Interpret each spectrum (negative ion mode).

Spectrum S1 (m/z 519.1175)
strong (>30%): 96.9602 [HO4S-] 519.1173 [C21H27O13S- (precursor)]
medium (5-30%): 59.0138 [C2H3O2-] 61.9883 71.0139 [C3H3O2-] 85.0295 [C4H5O2-] 89.0245 [C3H5O3-] 101.0245 [C4H5O3-] 113.0247 [C5H5O3-] 241.0021 [C6H9O8S-] 357.2646
weak (<5%): 57.0345 [C3H5O-] 73.0295 [C3H5O2-] 79.9572 83.0141 87.0089 119.0351 [C4H7O4-] 161.0455 [C6H9O5-] 259.0981 281.1755 282.1792 299.0196 314.0423 459.2982
Annotation: Ion C21H27O13S-, likely [M-H]- of C21H28O13S; structure open. Estimated probability 0.94. Collision energy 27.5.

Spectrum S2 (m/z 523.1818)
strong (>30%): 73.0295 [C3H5O2-] 127.0039 [C5H3O4-] 189.0042 [C6H5O7-] 207.0146 [C6H7O8-]
medium (5-30%): 83.0139 [C4H3O2-] 87.0088 [C3H3O3-] 99.0089 [C4H3O3-] 101.0245 [C4H5O3-]
weak (<5%): 57.0345 [C3H5O-] 71.0139 142.9989 [C5H3O5-]
Annotation: Tentative composition C25H31O12-. Estimated probability 0.82. Collision energy 27.5.

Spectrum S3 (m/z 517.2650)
strong (>30%): 253.0927 [C9H17O8-] 281.1757 [C16H25O4-]
medium (5-30%): 59.0138 [C2H3O2-] 61.9883 71.0138 [C3H3O2-] 89.0245 [C3H5O3-] 101.0245 [C4H5O3-] 167.1079 [C10H15O2-] 263.1649 [C16H23O3-] 282.1791
weak (<5%): 57.0345 71.0502 113.0245 [C5H5O3-] 161.0456 193.1235
Annotation: Ion formula C25H41O11-; adduct and structure open. Estimated probability 0.97. Collision energy 27.5.

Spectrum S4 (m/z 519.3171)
strong (>30%): 59.0138 [C2H3O2-] 71.0139 [C3H3O2-] 89.0246 [C3H5O3-] 96.9603 101.0246 [C4H5O3-] 357.2645 [C20H37O5-] 519.3173 [C26H47O10- (precursor)]
medium (5-30%): 57.0345 [C3H5O-] 61.9883 73.0295 [C3H5O2-] 83.0139 [C4H3O2-] 85.0296 [C4H5O2-] 87.0089 [C3H3O3-] 113.0247 [C5H5O3-] 119.0352 [C4H7O4-] 161.0459 [C6H9O5-] 179.0564 [C6H11O6-]
weak (<5%): 58.0059 72.9931 [C2HO3-] 95.0140 [C5H3O2-] 99.0089 [C4H3O3-] 143.0352 [C6H7O4-] 171.1391 [C10H19O2-] 229.1805 [C13H25O3-] 241.0015 321.2426 339.2542 [C20H35O4-] 358.2689
Annotation: Ion formula C26H47O10-; adduct and structure open. Estimated probability 0.99. Collision energy 27.5.

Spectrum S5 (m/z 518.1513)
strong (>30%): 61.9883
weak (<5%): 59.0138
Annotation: Precursor ion composition C21H28NO14-; no structure assigned. Collision energy 27.5.

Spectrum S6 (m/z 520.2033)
strong (>30%): 59.0138 [C2H3O2-] 61.9883
medium (5-30%): 71.0138 [C3H3O2-] 371.2076 [C19H31O7-] 413.2180 [C21H33O8-]
weak (<5%): 85.0295 101.0246 [C4H5O3-] 353.1969 [C19H29O6-]
Annotation: Formula only (level 4): ion C22H34NO13-; adduct uncertain. Collision energy 27.5.

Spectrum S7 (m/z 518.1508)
strong (>30%): 106.0664 [C7H8N-] 150.0562 [C8H8NO2-] 518.1511 [C21H28NO14- (precursor)]
medium (5-30%): 59.0138 [C2H3O2-] 71.0138 [C3H3O2-] 73.0294 [C3H5O2-] 83.0503 [C5H7O-] 85.0295 [C4H5O2-] 89.0245 [C3H5O3-] 101.0246 [C4H5O3-] 113.0247 [C5H5O3-] 161.0457 [C6H9O5-] 164.0721 [C9H10NO2-] 192.0665 [C10H10NO3-] 193.0508 [C10H9O4-] 194.0565 354.1193 [C16H20NO8-] 398.1090 [C17H20NO10-]
weak (<5%): 61.9882 83.0137 107.0694 119.0352 119.0503 151.0598 177.0195 221.0663 252.0884 356.0993 [C15H18NO9-]
Annotation: Ion C21H28NO14-, likely [M-H]- of C21H29NO14; structure open. Estimated probability 0.93. Collision energy 27.5.

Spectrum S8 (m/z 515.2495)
strong (>30%): 57.0345 [C3H5O-] 59.0138 [C2H3O2-] 99.0453 [C5H7O2-] 101.0245 [C4H5O3-] 125.0246 [C6H5O3-]
medium (5-30%): 61.9883 71.0138 [C3H3O2-] 73.0295 [C3H5O2-] 75.0087 [C2H3O3-] 83.0140 [C4H3O2-] 85.0296 [C4H5O2-] 89.0246 [C3H5O3-] 113.0246 [C5H5O3-] 161.0457 [C6H9O5-] 225.0512 253.0464 305.0448 353.1954 371.2076 [C19H31O7-] 413.2184 [C21H33O8-] 515.2554 [C25H39O11- (precursor)]
weak (<5%): 99.0091 [C4H3O3-] 160.0079 271.0573 372.2122
Annotation: Ion formula C25H39O11-; adduct and structure open. Estimated probability 1.00. Collision energy 27.5.

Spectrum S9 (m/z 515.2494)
strong (>30%): 99.0089 [C4H3O3-] 225.1132 [C12H17O4-] 243.1235 [C12H19O5-] 515.2488 [C25H39O11- (precursor)]
medium (5-30%): 59.0138 [C2H3O2-] 61.9883 97.0659 [C6H9O-] 125.0973 [C8H13O-] 135.0816 [C9H11O-] 153.0923 [C9H13O2-] 163.1130 [C11H15O-] 181.1235 [C11H17O2-] 197.0820 [C10H13O4-] 199.1340 [C11H19O3-] 207.1027 [C12H15O3-] 215.0924 [C10H15O5-] 289.1291 [C13H21O7-] 317.1605 [C15H25O7-]
weak (<5%): 71.0138 [C3H3O2-] 73.0294 [C3H5O2-] 95.0502 [C6H7O-] 96.9602 97.0297 [C5H5O2-] 101.0244 [C4H5O3-] 117.0710 [C9H9-] 171.1030 [C9H15O3-] 179.0714 [C10H11O3-] 497.2369
Annotation: Ion formula C25H39O11-; adduct and structure open. Estimated probability 1.00. Collision energy 27.5.

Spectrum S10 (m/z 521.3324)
strong (>30%): 71.0138 [C3H3O2-] 521.3325 [C26H49O10- (precursor)]
medium (5-30%): 59.0138 [C2H3O2-] 73.0295 [C3H5O2-] 85.0296 [C4H5O2-] 89.0245 [C3H5O3-] 101.0245 [C4H5O3-] 113.0246 [C5H5O3-] 119.0352 [C4H7O4-] 201.1498 [C11H21O3-] 359.2801 [C20H39O5-]
weak (<5%): 55.0187 [C3H3O-] 57.0345 [C3H5O-] 58.0060 61.9883 72.9931 [C2HO3-] 83.0139 [C4H3O2-] 87.0088 [C3H3O3-] 95.0140 [C5H3O2-] 99.0089 [C4H3O3-] 111.0089 [C5H3O3-] 121.1025 [C9H13-] 143.0353 [C6H7O4-] 159.0302 [C6H7O5-] 161.0457 [C6H9O5-] 179.0567 [C6H11O6-] 360.2833 363.2016 [C17H31O8-]
Annotation: Ion C26H49O10-, likely [M-H]- of C26H50O10; structure open. Estimated probability 0.98. Collision energy 27.5.

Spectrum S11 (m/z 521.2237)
strong (>30%): 59.0138 [C2H3O2-] 61.9883 71.0138 [C3H3O2-] 89.0245 [C3H5O3-] 101.0245 [C4H5O3-] 125.0247 [C6H5O3-] 149.0457 [C5H9O5-] 177.0195 [C9H5O4-] 293.0877 [C11H17O9-]
medium (5-30%): 73.0295 [C3H5O2-] 83.0140 [C4H3O2-] 85.0295 [C4H5O2-] 87.0090 [C3H3O3-] 96.9605 96.9696 97.0296 [C5H5O2-] 99.0088 [C4H3O3-] 111.0090 [C5H3O3-] 113.0244 [C5H5O3-] 127.0038 [C5H3O4-] 131.0350 [C5H7O4-] 161.0460 [C6H9O5-] 167.1075 [C10H15O2-] 189.0038 [C6H5O7-] 191.0560 [C7H11O6-] 221.1185 [C13H17O3-] 233.0663 [C9H13O7-] 461.3115
Annotation: Ion formula C23H37O13-; adduct and structure open. Estimated probability 0.99. Collision energy 27.5.

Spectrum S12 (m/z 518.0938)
strong (>30%): 73.0295 [C3H5O2-] 83.0139 [C4H3O2-] 99.0089 [C4H3O3-] 127.0039 [C5H3O4-] 189.0042 [C6H5O7-]
medium (5-30%): 57.0345 [C3H5O-] 61.9883 136.0167 151.0403 [C8H7O3-] 207.0147 [C6H7O8-] 357.1344
weak (<5%): 59.0137 71.0139 [C3H3O2-] 101.0245 [C4H5O3-] 142.9988 [C5H3O5-] 190.0077
Annotation: Best formula C23H21NO13 as [M-H]-; not identified further. Collision energy 27.5.

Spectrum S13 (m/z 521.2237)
strong (>30%): 59.0138 [C2H3O2-] 477.2339 [C22H37O11- (loss of CO2)]
medium (5-30%): 71.0139 [C3H3O2-] 73.0295 [C3H5O2-] 87.0088 [C3H3O3-] 89.0245 [C3H5O3-] 101.0246 [C4H5O3-] 113.0245 [C5H5O3-] 237.1493 [C14H21O3-] 417.2115 435.2239 [C20H35O10- (loss of C3H2O3)] 478.2461
weak (<5%): 83.0139 [C4H3O2-] 85.0295 [C4H5O2-] 165.1288 193.1602 225.1138 [C12H17O4-] 255.1589 273.1705 [C14H25O5-]
Annotation: Ion formula C23H37O13-; adduct and structure open. Estimated probability 1.00. Collision energy 27.5.

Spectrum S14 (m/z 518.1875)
strong (>30%): 59.0138 [C2H3O2-] 61.9883
medium (5-30%): 71.0139 [C3H3O2-] 73.0295 [C3H5O2-] 83.0139 [C4H3O2-] 101.0245 [C4H5O3-] 113.0246 [C5H5O3-] 127.0038 [C5H3O4-] 161.0457 [C6H9O5-] 189.0040 [C6H5O7-]
weak (<5%): 89.0246
Annotation: Tentative composition C22H32NO13-. Estimated probability 0.83. Collision energy 27.5.

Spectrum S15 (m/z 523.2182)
strong (>30%): 59.0138 [C2H3O2-] 105.0347 [C7H5O-] 151.1131 [C10H15O-]
medium (5-30%): 61.9883 71.0139 [C3H3O2-] 73.0296 [C3H5O2-] 83.0142 [C4H3O2-] 87.0240 93.0347 [C6H5O-] 101.0247 [C4H5O3-] 154.0424 169.1236 [C10H17O2-] 191.0566 [C7H11O6-] 201.1281 [C14H17O-] 239.1440 [C17H19O-] 257.1547 [C17H21O2-] 277.1081 [C15H17O5-]
weak (<5%): 80.0270 84.0218 85.0298 103.0189 127.0039 167.1076 189.0037 [C6H5O7-] 258.1576 304.1557
Annotation: Ion formula C26H35O11-; adduct and structure open. Estimated probability 0.96. Collision energy 27.5.

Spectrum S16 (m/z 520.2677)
strong (>30%): 78.9591 [O3P-] 152.9960 [C3H6O5P-]
medium (5-30%): 96.9697 [H2O4P-] 433.2358 [C21H38O7P- (loss of C3H5NO2)] 520.2679 [C24H43NO9P- (precursor)]
weak (<5%): 171.0066 434.2393
Annotation: Ion C24H43NO9P-, likely [M-H]- of C24H44NO9P; structure open. Estimated probability 1.00. Collision energy 27.5.

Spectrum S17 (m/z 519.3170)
strong (>30%): 71.0138 [C3H3O2-] 519.3170 [C26H47O10- (precursor)]
medium (5-30%): 59.0138 [C2H3O2-] 61.9883 73.0295 [C3H5O2-] 83.0139 [C4H3O2-] 85.0296 [C4H5O2-] 89.0245 [C3H5O3-] 101.0245 [C4H5O3-] 113.0246 [C5H5O3-] 119.0351 [C4H7O4-] 357.2646 [C20H37O5-] 362.1946
weak (<5%): 55.0187 [C3H3O-] 57.0345 [C3H5O-] 72.9930 [C2HO3-] 87.0089 [C3H3O3-] 95.0141 [C5H3O2-] 96.9602 97.0660 [C6H9O-] 99.0089 [C4H3O3-] 127.0038 [C5H3O4-] 159.0302 [C6H7O5-] 161.0458 [C6H9O5-] 189.0042 [C6H5O7-] 229.1809 [C13H25O3-] 358.2685 501.3073 [C26H45O9- (loss of H2O)]
Annotation: Ion formula C26H47O10-; adduct and structure open. Estimated probability 0.99. Collision energy 27.5.

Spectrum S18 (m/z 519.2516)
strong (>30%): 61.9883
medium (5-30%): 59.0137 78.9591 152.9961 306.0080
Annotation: Unassigned. Collision energy 27.5.

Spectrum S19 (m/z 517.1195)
strong (>30%): 152.0117 [C7H4O4-•] 208.0014 517.1195 [C21H25O15- (precursor)]
medium (5-30%): 124.0167 [C6H4O3-•] 151.0038 178.9987 209.0077
weak (<5%): 123.0090 153.0157 163.0040 193.0146
Annotation: Ion C21H25O15-, likely [M-H]- of C21H26O15; structure open. Estimated probability 0.98. Collision energy 27.5.

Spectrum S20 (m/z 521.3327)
strong (>30%): 59.0138 [C2H3O2-] 71.0138 [C3H3O2-] 89.0245 [C3H5O3-] 101.0246 [C4H5O3-] 359.2801 [C20H39O5-] 521.3326 [C26H49O10- (precursor)]
medium (5-30%): 73.0295 [C3H5O2-] 83.0139 [C4H3O2-] 85.0296 [C4H5O2-] 113.0246 [C5H5O3-] 119.0352 [C4H7O4-] 161.0457 [C6H9O5-] 179.0563 [C6H11O6-]
weak (<5%): 55.0188 57.0345 [C3H5O-] 58.0059 61.9883 72.9930 [C2HO3-] 87.0089 [C3H3O3-] 95.0140 [C5H3O2-] 99.0089 [C4H3O3-] 121.1025 131.0351 143.0352 [C6H7O4-] 157.1236 [C9H17O2-] 159.0301 [C6H7O5-] 201.1498 [C11H21O3-] 360.2838
Annotation: Ion C26H49O10-, likely [M-H]- of C26H50O10; structure open. Estimated probability 0.98. Collision energy 27.5.

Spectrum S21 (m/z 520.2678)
strong (>30%): 78.9591 [O3P-] 152.9960 [C3H6O5P-]
medium (5-30%): 96.9697 [H2O4P-] 433.2360 [C21H38O7P- (loss of C3H5NO2)] 520.2681 [C24H43NO9P- (precursor)]
weak (<5%): 171.0066 434.2386
Annotation: Ion C24H43NO9P-, likely [M-H]- of C24H44NO9P; structure open. Estimated probability 1.00. Collision energy 27.5.

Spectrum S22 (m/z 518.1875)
strong (>30%): 59.0138 [C2H3O2-] 61.9883
medium (5-30%): 71.0138 [C3H3O2-] 73.0295 [C3H5O2-] 83.0139 [C4H3O2-] 89.0245 [C3H5O3-] 101.0245 [C4H5O3-] 113.0246 [C5H5O3-] 161.0456 [C6H9O5-]
weak (<5%): 85.0296 99.0089 119.0350 127.0039 149.0457 [C5H9O5-] 189.0039 [C6H5O7-] 189.1290 306.0753
Annotation: Tentative composition C22H32NO13-. Estimated probability 0.83. Collision energy 27.5.

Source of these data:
Species named by the depositors: Coriandrum sativum
Mass spectrometer: Q Exactive
Dataset: Reference metabolome of Coriandrum sativum, several tissues, redundant spectra removed
